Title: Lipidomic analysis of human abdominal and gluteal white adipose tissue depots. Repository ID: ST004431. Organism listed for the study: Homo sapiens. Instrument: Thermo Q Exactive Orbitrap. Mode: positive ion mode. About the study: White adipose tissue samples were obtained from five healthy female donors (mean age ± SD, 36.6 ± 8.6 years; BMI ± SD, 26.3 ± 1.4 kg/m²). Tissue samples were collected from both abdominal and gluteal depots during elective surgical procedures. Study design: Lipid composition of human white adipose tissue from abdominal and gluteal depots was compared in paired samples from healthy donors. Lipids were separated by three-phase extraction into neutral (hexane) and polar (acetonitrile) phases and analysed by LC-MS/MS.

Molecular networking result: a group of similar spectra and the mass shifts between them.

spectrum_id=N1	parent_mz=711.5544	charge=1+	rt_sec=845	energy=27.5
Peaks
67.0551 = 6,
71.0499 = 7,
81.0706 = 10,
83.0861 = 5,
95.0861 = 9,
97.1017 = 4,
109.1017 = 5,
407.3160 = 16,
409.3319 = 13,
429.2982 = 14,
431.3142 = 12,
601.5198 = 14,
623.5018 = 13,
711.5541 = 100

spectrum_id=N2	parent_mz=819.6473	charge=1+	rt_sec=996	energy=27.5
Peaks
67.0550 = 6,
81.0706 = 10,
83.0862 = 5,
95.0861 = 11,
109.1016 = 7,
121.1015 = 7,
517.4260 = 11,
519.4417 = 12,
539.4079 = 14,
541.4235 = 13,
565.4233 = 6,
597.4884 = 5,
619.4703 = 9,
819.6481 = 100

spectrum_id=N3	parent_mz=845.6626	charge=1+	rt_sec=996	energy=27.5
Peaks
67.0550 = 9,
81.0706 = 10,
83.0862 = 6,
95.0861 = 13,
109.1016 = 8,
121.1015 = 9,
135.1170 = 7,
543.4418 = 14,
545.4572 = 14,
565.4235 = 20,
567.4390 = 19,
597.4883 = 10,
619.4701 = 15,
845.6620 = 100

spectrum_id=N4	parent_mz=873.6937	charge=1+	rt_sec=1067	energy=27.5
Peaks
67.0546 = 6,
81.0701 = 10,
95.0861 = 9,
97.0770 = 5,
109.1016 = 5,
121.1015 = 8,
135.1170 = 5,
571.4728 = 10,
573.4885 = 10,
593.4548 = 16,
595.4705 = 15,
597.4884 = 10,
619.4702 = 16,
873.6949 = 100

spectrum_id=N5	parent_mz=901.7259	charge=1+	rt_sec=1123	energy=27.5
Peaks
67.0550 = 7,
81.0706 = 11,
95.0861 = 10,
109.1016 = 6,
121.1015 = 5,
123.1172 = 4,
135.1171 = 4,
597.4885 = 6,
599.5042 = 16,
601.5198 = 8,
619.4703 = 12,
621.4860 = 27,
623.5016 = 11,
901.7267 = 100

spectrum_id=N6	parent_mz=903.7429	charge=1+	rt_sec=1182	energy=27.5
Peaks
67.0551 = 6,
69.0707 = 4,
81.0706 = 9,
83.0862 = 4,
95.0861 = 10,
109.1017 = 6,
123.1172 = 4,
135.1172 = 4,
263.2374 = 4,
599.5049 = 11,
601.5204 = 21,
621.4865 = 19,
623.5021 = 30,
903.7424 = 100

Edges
N2 to N3: +26.0153, +C2H2
N3 to N5: +56.0633, +C4H8
N3 to N4: +28.0312, +C2H4
N5 to N6: +2.0170, +H2
N1 to N5: +190.1715, +C14H22

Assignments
N2: Best ion formula, uncertain: C51H88NaO6+.
N3: Likely formula C53H90O6 ([M+Na]+, ion C53H90NaO6+). Class: Glycerolipids.
N5: Main product ions: 623.5016 C39H68NaO4+, 621.4860 C39H66NaO4+, 619.4703 C39H64NaO4+, 81.0706 C6H9+. Best ion formula, uncertain: C57H98NaO6+.
N4: Best ion formula, uncertain: C55H94NaO6+.
N6: Assigned ions: 623.5021 C39H68NaO4+, 601.5204 C39H69O4+. Likely formula C57H100O6 ([M+Na]+, ion C57H100NaO6+). Confidence 0.91.
N1: Peaks explained: 623.5018 C39H68NaO4+, 429.2982 C25H42NaO4+. Best ion formula, uncertain: C43H76NaO6+.
